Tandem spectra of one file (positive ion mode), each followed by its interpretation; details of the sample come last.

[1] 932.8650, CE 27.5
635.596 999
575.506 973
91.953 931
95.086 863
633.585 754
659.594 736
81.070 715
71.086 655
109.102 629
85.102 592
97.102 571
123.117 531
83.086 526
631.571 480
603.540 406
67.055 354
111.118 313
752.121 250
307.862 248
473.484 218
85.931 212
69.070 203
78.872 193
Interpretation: Lipid: TG 56:2 (C59H110O6, [M+NH4]+). RT 21.9 min.
Annotated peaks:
659.594 C43H79O4+
635.596 C41H79O4+
633.585 C41H77O4+
631.571 C41H75O4+
603.540 C39H71O4+
575.506 C37H67O4+
123.117 C9H15+
111.118 C8H15+
109.102 C8H13+
97.102 C7H13+
95.086 C7H11+
85.102 C6H13+
83.086 C6H11+
81.070 C6H9+
71.086 C5H11+
69.070 C5H9+
67.055 C5H7+

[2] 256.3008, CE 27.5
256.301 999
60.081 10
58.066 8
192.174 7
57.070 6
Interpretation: Ion formula C17H38N+; adduct and structure open. RT 23.1 min.
Annotated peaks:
256.301 C17H38N+ (precursor)
60.081 C3H10N+
58.066 C3H8N+
57.070 C4H9+

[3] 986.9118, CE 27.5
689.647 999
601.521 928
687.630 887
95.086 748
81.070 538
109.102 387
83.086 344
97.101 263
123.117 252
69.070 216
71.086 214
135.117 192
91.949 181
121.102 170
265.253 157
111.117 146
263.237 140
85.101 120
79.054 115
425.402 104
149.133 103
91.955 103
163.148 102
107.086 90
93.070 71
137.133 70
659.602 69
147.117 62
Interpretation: triacylglycerol; TG 60:3; C63H116O6; [M+NH4]+. RT 22.1 min.
Annotated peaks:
689.647 C45H85O4+
687.630 C45H83O4+
659.602 C43H79O4+
601.521 C39H69O4+
425.402 C27H53O3+
265.253 C18H33O+
263.237 C18H31O+
163.148 C12H19+
149.133 C11H17+
147.117 C11H15+
137.133 C10H17+
135.117 C10H15+
123.117 C9H15+
121.102 C9H13+
111.117 C8H15+
109.102 C8H13+
107.086 C8H11+
97.101 C7H13+
95.086 C7H11+
93.070 C7H9+
85.101 C6H13+
83.086 C6H11+
81.070 C6H9+
79.054 C6H7+
71.086 C5H11+
69.070 C5H9+

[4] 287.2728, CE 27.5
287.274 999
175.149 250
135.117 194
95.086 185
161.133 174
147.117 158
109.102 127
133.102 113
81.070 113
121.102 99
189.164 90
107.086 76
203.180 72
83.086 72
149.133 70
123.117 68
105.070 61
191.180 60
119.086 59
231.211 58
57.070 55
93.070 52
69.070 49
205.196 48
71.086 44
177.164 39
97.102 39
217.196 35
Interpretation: Ion formula C21H35+; adduct and structure open. RT 21.9 min.
Annotated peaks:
287.274 C21H35+ (precursor)
231.211 C17H27+ (loss of C4H8)
217.196 C16H25+ (loss of C5H10)
205.196 C15H25+ (loss of C6H10)
203.180 C15H23+ (loss of C6H12)
191.180 C14H23+ (loss of C7H12)
189.164 C14H21+ (loss of C7H14)
177.164 C13H21+
175.149 C13H19+
161.133 C12H17+
149.133 C11H17+
147.117 C11H15+
135.117 C10H15+
133.102 C10H13+
123.117 C9H15+
121.102 C9H13+
119.086 C9H11+
109.102 C8H13+
107.086 C8H11+
105.070 C8H9+
97.102 C7H13+
95.086 C7H11+
93.070 C7H9+
83.086 C6H11+
81.070 C6H9+
71.086 C5H11+
69.070 C5H9+
57.070 C4H9+

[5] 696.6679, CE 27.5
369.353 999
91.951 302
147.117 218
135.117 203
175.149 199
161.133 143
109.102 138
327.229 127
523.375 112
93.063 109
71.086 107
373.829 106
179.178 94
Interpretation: Fragments are those of a cholesteryl ester. Mass fits CE 20:1, C47H82O2, as [M+NH4]+. RT 22.2 min.
Annotated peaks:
369.353 C27H45+
175.149 C13H19+
161.133 C12H17+
147.117 C11H15+
135.117 C10H15+
109.102 C8H13+
71.086 C5H11+

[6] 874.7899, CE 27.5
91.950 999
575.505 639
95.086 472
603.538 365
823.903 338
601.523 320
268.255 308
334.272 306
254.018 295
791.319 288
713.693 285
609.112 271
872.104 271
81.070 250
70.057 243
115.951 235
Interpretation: [M+NH4]+ of TG 52:3, C55H100O6 (rule-based lipid annotation). RT 23.2 min.
Annotated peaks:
713.693 C52H89+
603.538 C39H71O4+
601.523 C39H69O4+
575.505 C37H67O4+
95.086 C7H11+
81.070 C6H9+

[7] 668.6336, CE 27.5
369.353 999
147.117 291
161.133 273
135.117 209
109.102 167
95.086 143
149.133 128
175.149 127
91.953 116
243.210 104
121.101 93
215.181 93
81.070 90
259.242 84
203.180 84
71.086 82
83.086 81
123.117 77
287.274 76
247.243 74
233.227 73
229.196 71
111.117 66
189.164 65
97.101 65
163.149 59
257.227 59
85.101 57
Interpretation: CE 18:1, C45H78O2, [M+NH4]+; cholesteryl ester by its class-specific fragments. RT 22.0 min.
Annotated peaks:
369.353 C27H45+
287.274 C21H35+
259.242 C19H31+
257.227 C19H29+
247.243 C18H31+
243.210 C18H27+
233.227 C17H29+
229.196 C17H25+
215.181 C16H23+
203.180 C15H23+
189.164 C14H21+
175.149 C13H19+
163.149 C12H19+
161.133 C12H17+
149.133 C11H17+
147.117 C11H15+
135.117 C10H15+
123.117 C9H15+
121.101 C9H13+
111.117 C8H15+
109.102 C8H13+
97.101 C7H13+
95.086 C7H11+
85.101 C6H13+
83.086 C6H11+
81.070 C6H9+
71.086 C5H11+

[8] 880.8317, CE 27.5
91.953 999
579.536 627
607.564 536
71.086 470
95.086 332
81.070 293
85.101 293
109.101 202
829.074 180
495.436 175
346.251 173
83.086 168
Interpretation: [M+NH4]+ of TG 52:0, C55H106O6 (rule-based lipid annotation). RT 21.9 min.
Annotated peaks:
607.564 C39H75O4+
579.536 C37H71O4+
109.101 C8H13+
95.086 C7H11+
85.101 C6H13+
83.086 C6H11+
81.070 C6H9+
71.086 C5H11+

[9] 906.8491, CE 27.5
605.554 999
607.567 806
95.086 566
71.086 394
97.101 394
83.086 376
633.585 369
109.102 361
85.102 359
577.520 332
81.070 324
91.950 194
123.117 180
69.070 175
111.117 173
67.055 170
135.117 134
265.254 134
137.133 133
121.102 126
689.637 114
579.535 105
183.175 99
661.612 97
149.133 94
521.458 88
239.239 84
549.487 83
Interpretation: triacylglycerol; TG 54:1; C57H108O6; [M+NH4]+. RT 21.8 min.
Annotated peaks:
661.612 C43H81O4+
633.585 C41H77O4+
607.567 C39H75O4+
605.554 C39H73O4+
579.535 C37H71O4+
577.520 C37H69O4+
549.487 C35H65O4+
521.458 C33H61O4+
265.254 C18H33O+
239.239 C16H31O+
183.175 C12H23O+
149.133 C11H17+
137.133 C10H17+
135.117 C10H15+
123.117 C9H15+
121.102 C9H13+
111.117 C8H15+
109.102 C8H13+
97.101 C7H13+
95.086 C7H11+
85.102 C6H13+
83.086 C6H11+
81.070 C6H9+
71.086 C5H11+
69.070 C5H9+
67.055 C5H7+

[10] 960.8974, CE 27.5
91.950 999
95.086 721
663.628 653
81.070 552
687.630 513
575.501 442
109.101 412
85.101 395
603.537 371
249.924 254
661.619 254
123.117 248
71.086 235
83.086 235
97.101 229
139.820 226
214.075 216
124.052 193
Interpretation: triacylglycerol; TG 58:2; C61H114O6; [M+NH4]+. RT 22.2 min.
Annotated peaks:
687.630 C45H83O4+
663.628 C43H83O4+
661.619 C43H81O4+
603.537 C39H71O4+
575.501 C37H67O4+
123.117 C9H15+
109.101 C8H13+
97.101 C7H13+
95.086 C7H11+
85.101 C6H13+
83.086 C6H11+
81.070 C6H9+
71.086 C5H11+

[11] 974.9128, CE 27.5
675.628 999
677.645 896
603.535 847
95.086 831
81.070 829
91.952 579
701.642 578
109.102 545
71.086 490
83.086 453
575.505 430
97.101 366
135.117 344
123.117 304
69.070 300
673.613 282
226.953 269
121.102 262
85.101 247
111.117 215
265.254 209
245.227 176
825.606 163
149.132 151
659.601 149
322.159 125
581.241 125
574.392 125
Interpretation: Lipid: TG 59:2 (C62H116O6, [M+NH4]+). RT 22.1 min.
Annotated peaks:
701.642 C46H85O4+
677.645 C44H85O4+
675.628 C44H83O4+
673.613 C44H81O4+
659.601 C43H79O4+
603.535 C39H71O4+
575.505 C37H67O4+
265.254 C18H33O+
245.227 C18H29+
149.132 C11H17+
135.117 C10H15+
123.117 C9H15+
121.102 C9H13+
111.117 C8H15+
109.102 C8H13+
97.101 C7H13+
95.086 C7H11+
85.101 C6H13+
83.086 C6H11+
81.070 C6H9+
71.086 C5H11+
69.070 C5H9+

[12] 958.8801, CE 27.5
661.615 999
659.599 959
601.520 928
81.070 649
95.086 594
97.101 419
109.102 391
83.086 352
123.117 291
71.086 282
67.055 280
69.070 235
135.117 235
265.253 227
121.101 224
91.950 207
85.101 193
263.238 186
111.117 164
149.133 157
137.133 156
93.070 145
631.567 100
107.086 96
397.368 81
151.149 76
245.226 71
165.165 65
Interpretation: Lipid: TG 58:3 (C61H112O6, [M+NH4]+). RT 21.8 min.
Annotated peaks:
661.615 C43H81O4+
659.599 C43H79O4+
631.567 C41H75O4+
601.520 C39H69O4+
397.368 C25H49O3+
265.253 C18H33O+
263.238 C18H31O+
245.226 C18H29+
165.165 C12H21+
151.149 C11H19+
149.133 C11H17+
137.133 C10H17+
135.117 C10H15+
123.117 C9H15+
121.101 C9H13+
111.117 C8H15+
109.102 C8H13+
107.086 C8H11+
97.101 C7H13+
95.086 C7H11+
93.070 C7H9+
85.101 C6H13+
83.086 C6H11+
81.070 C6H9+
71.086 C5H11+
69.070 C5H9+
67.055 C5H7+

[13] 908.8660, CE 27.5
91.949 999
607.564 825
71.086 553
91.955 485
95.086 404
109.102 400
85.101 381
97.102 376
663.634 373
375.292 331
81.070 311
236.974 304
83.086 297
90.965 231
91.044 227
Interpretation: [M+NH4]+ of TG 54:0, C57H110O6 (rule-based lipid annotation). RT 22.2 min.
Annotated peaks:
663.634 C43H83O4+
607.564 C39H75O4+
375.292 C24H39O3+
109.102 C8H13+
97.102 C7H13+
95.086 C7H11+
85.101 C6H13+
83.086 C6H11+
81.070 C6H9+
71.086 C5H11+

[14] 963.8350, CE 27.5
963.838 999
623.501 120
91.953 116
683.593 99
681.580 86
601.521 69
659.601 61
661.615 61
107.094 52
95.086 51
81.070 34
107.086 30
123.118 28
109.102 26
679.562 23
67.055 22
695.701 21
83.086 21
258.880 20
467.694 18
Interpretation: Likely formula C61H112O6 ([M+Na]+, ion C61H112NaO6+). Class: Glycerolipids. RT 21.8 min.
Annotated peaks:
963.838 C61H112NaO6+ (precursor)
695.701 C47H92NaO+
683.593 C43H80NaO4+
679.562 C43H76NaO4+
623.501 C39H68NaO4+
123.118 C9H15+
109.102 C8H13+
107.086 C8H11+
95.086 C7H11+
83.086 C6H11+
81.070 C6H9+
67.055 C5H7+

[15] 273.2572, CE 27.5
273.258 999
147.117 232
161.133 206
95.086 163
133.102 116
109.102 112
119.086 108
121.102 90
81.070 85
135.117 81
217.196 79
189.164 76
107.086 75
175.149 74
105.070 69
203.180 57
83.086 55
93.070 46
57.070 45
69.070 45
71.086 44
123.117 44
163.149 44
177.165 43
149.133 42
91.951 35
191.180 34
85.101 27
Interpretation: Ion formula C20H33+; adduct and structure open. RT 21.9 min.
Annotated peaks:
273.258 C20H33+ (precursor)
217.196 C16H25+ (loss of C4H8)
203.180 C15H23+ (loss of C5H10)
191.180 C14H23+ (loss of C6H10)
189.164 C14H21+ (loss of C6H12)
177.165 C13H21+ (loss of C7H12)
175.149 C13H19+ (loss of C7H14)
163.149 C12H19+
161.133 C12H17+
149.133 C11H17+
147.117 C11H15+
135.117 C10H15+
133.102 C10H13+
123.117 C9H15+
121.102 C9H13+
119.086 C9H11+
109.102 C8H13+
107.086 C8H11+
105.070 C8H9+
95.086 C7H11+
93.070 C7H9+
85.101 C6H13+
83.086 C6H11+
81.070 C6H9+
71.086 C5H11+
69.070 C5H9+
57.070 C4H9+

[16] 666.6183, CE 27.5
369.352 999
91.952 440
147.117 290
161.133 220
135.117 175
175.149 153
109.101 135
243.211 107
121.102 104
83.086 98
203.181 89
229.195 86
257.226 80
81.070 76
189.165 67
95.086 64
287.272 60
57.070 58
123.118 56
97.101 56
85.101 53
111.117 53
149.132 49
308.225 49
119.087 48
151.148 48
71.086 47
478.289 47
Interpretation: cholesteryl ester; CE 18:2; C45H76O2; [M+NH4]+. RT 22.0 min.
Annotated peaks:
369.352 C27H45+
287.272 C21H35+
257.226 C19H29+
243.211 C18H27+
229.195 C17H25+
203.181 C15H23+
189.165 C14H21+
175.149 C13H19+
161.133 C12H17+
151.148 C11H19+
149.132 C11H17+
147.117 C11H15+
135.117 C10H15+
123.118 C9H15+
121.102 C9H13+
119.087 C9H11+
111.117 C8H15+
109.101 C8H13+
97.101 C7H13+
95.086 C7H11+
85.101 C6H13+
83.086 C6H11+
81.070 C6H9+
71.086 C5H11+
57.070 C4H9+

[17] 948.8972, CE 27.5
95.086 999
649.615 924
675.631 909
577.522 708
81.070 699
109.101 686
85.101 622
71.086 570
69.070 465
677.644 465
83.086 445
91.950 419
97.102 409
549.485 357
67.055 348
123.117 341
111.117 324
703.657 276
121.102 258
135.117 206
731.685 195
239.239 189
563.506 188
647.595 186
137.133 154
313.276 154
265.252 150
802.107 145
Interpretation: Level 3: TG 57:1 | C60H114O6 | [M+NH4]+. RT 22.1 min.
Annotated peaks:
703.657 C46H87O4+
677.644 C44H85O4+
675.631 C44H83O4+
649.615 C42H81O4+
647.595 C42H79O4+
577.522 C37H69O4+
563.506 C36H67O4+
549.485 C35H65O4+
313.276 C19H37O3+
265.252 C18H33O+
239.239 C16H31O+
137.133 C10H17+
135.117 C10H15+
123.117 C9H15+
121.102 C9H13+
111.117 C8H15+
109.101 C8H13+
97.102 C7H13+
95.086 C7H11+
85.101 C6H13+
83.086 C6H11+
81.070 C6H9+
71.086 C5H11+
69.070 C5H9+
67.055 C5H7+

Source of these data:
Mass spectrometer: Thermo Q Exactive Orbitrap
Sample: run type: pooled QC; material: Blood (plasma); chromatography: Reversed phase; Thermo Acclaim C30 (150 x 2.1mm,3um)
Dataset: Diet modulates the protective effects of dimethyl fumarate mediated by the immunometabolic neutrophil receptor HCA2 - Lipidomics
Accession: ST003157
